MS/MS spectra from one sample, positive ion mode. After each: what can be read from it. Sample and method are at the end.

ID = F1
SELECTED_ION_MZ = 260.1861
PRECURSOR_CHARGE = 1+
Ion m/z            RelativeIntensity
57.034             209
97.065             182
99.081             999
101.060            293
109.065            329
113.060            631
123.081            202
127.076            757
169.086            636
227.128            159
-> Likely formula C13H22O4 ([M+NH4]+, ion C13H26NO4+). (p = 0.93). Eluted at 3.3 min.
Fragment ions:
127.076 C7H11O2+
113.060 C6H9O2+
109.065 C7H9O+
101.060 C5H9O2+
99.081 C6H11O+
97.065 C6H9O+
57.034 C3H5O+

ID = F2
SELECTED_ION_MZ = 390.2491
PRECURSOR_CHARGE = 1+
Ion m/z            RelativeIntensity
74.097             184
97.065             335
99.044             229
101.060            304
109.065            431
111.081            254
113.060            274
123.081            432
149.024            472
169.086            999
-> Likely formula C19H32O7 ([M+NH4]+, ion C19H36NO7+). (p = 0.98). Eluted at 3.3 min.
Fragment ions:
169.086 C9H13O3+
149.024 C8H5O3+
113.060 C6H9O2+
111.081 C7H11O+
109.065 C7H9O+
101.060 C5H9O2+
99.044 C5H7O2+
97.065 C6H9O+

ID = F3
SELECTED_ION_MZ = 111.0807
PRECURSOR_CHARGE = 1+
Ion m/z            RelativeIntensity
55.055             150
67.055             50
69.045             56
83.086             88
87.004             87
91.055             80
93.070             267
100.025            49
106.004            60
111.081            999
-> Ion formula C7H11O+; adduct and structure open. (p = 0.99). Eluted at 3.3 min.
Possible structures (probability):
Cyclohexanecarboxylic acid, O=C(O)C1CCCCC1 as [M+H-H2O]+ 27%
2-methyl-3-methylidenecyclopentan-1-one, C=C1CCC(=O)C1C as [M+H]+ 4%
none of these 69%
Fragment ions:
111.081 precursor
93.070 C7H9+
83.086 C6H11+
67.055 C5H7+
55.055 C4H7+

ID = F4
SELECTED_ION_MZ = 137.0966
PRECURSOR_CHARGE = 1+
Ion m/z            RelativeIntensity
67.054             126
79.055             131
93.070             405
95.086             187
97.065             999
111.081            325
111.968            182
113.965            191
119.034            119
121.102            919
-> Ion formula C9H13O+; adduct and structure open. (p = 1.00). Eluted at 3.3 min.
Fragment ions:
111.081 C7H11O+
97.065 C6H9O+
95.086 C7H11+
93.070 C7H9+
79.055 C6H7+
67.054 C5H7+

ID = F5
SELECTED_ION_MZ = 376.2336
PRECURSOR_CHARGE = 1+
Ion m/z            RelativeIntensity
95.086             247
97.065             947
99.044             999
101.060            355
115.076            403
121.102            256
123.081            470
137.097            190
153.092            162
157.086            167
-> Likely formula C18H30O7 ([M+NH4]+, ion C18H34NO7+). (p = 0.95). Eluted at 3.4 min.
Fragment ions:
157.086 C8H13O3+
153.092 C9H13O2+
137.097 C9H13O+
121.102 C9H13+
115.076 C6H11O2+
101.060 C5H9O2+
99.044 C5H7O2+
97.065 C6H9O+
95.086 C7H11+

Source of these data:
Organism: Homo sapiens
MS platform: Q Exactive
Method: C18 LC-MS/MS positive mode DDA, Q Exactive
Material: tooth crown (enamel and dentin)
Treatment: peroxymonosulfate bleaching
Study: phase 3 300 human teeth samples
Tags: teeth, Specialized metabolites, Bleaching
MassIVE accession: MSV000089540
